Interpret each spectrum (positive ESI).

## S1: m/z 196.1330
89.060 <100> / 150.091 <81> "C9H12NO+ (loss of C2H6O)" / 113.964 <73> / 136.076 <65> "C8H10NO+ (loss of C3H8O)" / 168.102 <53> "C9H14NO2+ (loss of C2H4)" / 131.974 <43> / 196.135 <36> "C11H18NO2+ (precursor)" / 136.048 <30> / 149.962 <29> / 133.086 <22> / 172.978 <20> / 126.972 <17> / 84.960 <16> / 111.044 <16> "C6H7O2+ (loss of C5H11N)" / 150.128 <15> "C10H16N+ (loss of CH2O2)" / 119.951 <10> / 72.938 <9> / 70.066 <9> "C4H8N+ (loss of C7H10O2)" / 131.951 <9> / 135.044 <9> / 136.113 <9> "C9H14N+ (loss of C2H4O2)" / 125.964 <9> / 95.049 <8> "C6H7O+ (loss of C5H11NO)" / 82.066 <8> "C5H8N+ (loss of C6H10O2)" / 154.087 <8> "C8H12NO2+ (loss of C3H6)" / 94.065 <7> "C6H8N+ (loss of C5H10O2)" / 98.061 <7> "C5H8NO+ (loss of C6H10O)" / 155.975 <7> / 72.081 <7> "C4H10N+ (loss of C7H8O2)" / 83.930 <6> / 143.975 <6> / 167.973 <6> / 151.096 <6> / 85.946 <6> / 112.076 <6> "C6H10NO+ (loss of C5H8O)" / 144.983 <5>
Call: The ion is C11H18NO2+. (p = 0.99). Elutes at 7.3 min.

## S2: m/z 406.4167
406.416 <100> "C26H52N3+ (precursor)" / 335.342 <64> "C22H43N2+ (loss of C4H9N)" / 135.003 <20> / 336.346 <7> / 86.097 <5> "C5H12N+" / 123.953 <5> / 229.104 <5> / 332.109 <5> / 156.081 <5> / 352.066 <4> / 72.081 <4> "C4H10N+" / 75.876 <4>
Call: The ion is C26H52N3+. (p = 0.96). Elutes at 7.3 min.

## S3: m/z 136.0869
136.087 <100> "C7H10N3+ (precursor)" / 109.076 <26> "C6H9N2+ (loss of HCN)" / 95.060 <26> "C5H7N2+ (loss of C2H3N)" / 71.029 <12> / 96.068 <11> / 108.056 <9> "C5H6N3+ (loss of C2H4)" / 68.050 <7> "C4H6N+ (loss of C3H4N2)" / 119.060 <7> "C7H7N2+ (loss of NH3)" / 94.065 <6> "C6H8N+ (loss of CH2N2)" / 108.081 <5> / 118.065 <4> / 121.063 <4> "C6H7N3+•" / 110.071 <4> "C5H8N3+ (loss of C2H2)" / 94.040 <4> "C4H4N3+ (loss of C3H6)" / 110.060 <2> / 83.038 <2> / 72.028 <2> / 96.055 <2> "C4H6N3+ (loss of C3H4)" / 91.054 <2> / 80.035 <2> / 81.045 <2> "C4H5N2+ (loss of C3H5N)" / 93.045 <2> "C5H5N2+ (loss of C2H5N)" / 56.050 <2> "C3H6N+ (loss of C4H4N2)" / 107.060 <2> "C6H7N2+ (loss of CH3N)" / 80.050 <2> "C5H6N+ (loss of C2H4N2)" / 122.084 <1> / 82.065 <1> "C5H8N+ (loss of C2H2N2)" / 54.034 <1> "C3H4N+ (loss of C4H6N2)" / 81.070 <1> "C6H9+ (loss of CHN3)" / 69.034 <1> / 67.055 <1> "C5H7+ (loss of C2H3N3)"
Call: The ion is C7H10N3+. (p = 1.00). Elutes at 7.4 min.

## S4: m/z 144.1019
79.018 <100> "C5H3O+ (loss of C2H11NO)" / 121.966 <60> / 88.023 <50> / 98.096 <29> "C6H12N+ (loss of CH2O2)" / 86.096 <26> "C5H12N+ (loss of C2H2O2)" / 88.039 <23> "C3H6NO2+ (loss of C4H8)" / 70.013 <15> / 56.965 <12> / 84.960 <11> / 62.929 <8> / 144.102 <7> "C7H14NO2+ (precursor)" / 116.107 <7> "C6H14NO+ (loss of CO)" / 103.956 <6> / 69.070 <5> "C5H9+ (loss of C2H5NO2)" / 81.014 <4>
Call: The ion is C7H14NO2+. (p = 0.95). Elutes at 7.5 min.

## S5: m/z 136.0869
136.087 <100> "C7H10N3+ (precursor)" / 109.076 <23> "C6H9N2+ (loss of HCN)" / 95.060 <16> "C5H7N2+ (loss of C2H3N)" / 108.056 <10> "C5H6N3+ (loss of C2H4)" / 119.061 <7> "C7H7N2+ (loss of NH3)" / 96.068 <7> / 94.065 <6> "C6H8N+ (loss of CH2N2)" / 108.081 <6> / 68.050 <5> "C4H6N+ (loss of C3H4N2)" / 107.060 <4> "C6H7N2+ (loss of CH3N)" / 118.065 <4> / 81.045 <4> "C4H5N2+ (loss of C3H5N)" / 71.029 <4> / 94.040 <3> "C4H4N3+ (loss of C3H6)" / 121.088 <3> / 110.071 <3> "C5H8N3+ (loss of C2H2)" / 91.054 <3> / 93.045 <2> "C5H5N2+ (loss of C2H5N)" / 109.051 <2> / 121.063 <2> / 120.081 <2> / 96.056 <1> "C4H6N3+ (loss of C3H4)" / 69.045 <1> "C3H5N2+ (loss of C4H5N)" / 107.073 <1> / 82.065 <1> "C5H8N+ (loss of C2H2N2)" / 92.049 <1> "C6H6N+ (loss of CH4N2)" / 97.063 <1> / 96.080 <1> "C6H10N+ (loss of CN2)" / 67.029 <1> "C3H3N2+ (loss of C4H7N)" / 93.070 <1> / 120.055 <1> "C6H6N3+ (loss of CH4)" / 80.050 <1> "C5H6N+ (loss of C2H4N2)"
Call: The ion is C7H10N3+. (p = 1.00). Elutes at 7.9 min.

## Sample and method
Instrument: Q Exactive
Study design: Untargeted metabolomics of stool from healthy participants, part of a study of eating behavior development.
This injection: run type: blank; method: C18 RP-UHPLC, Q Exactive, positive mode
Data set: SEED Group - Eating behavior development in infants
Tags: Metabolomics
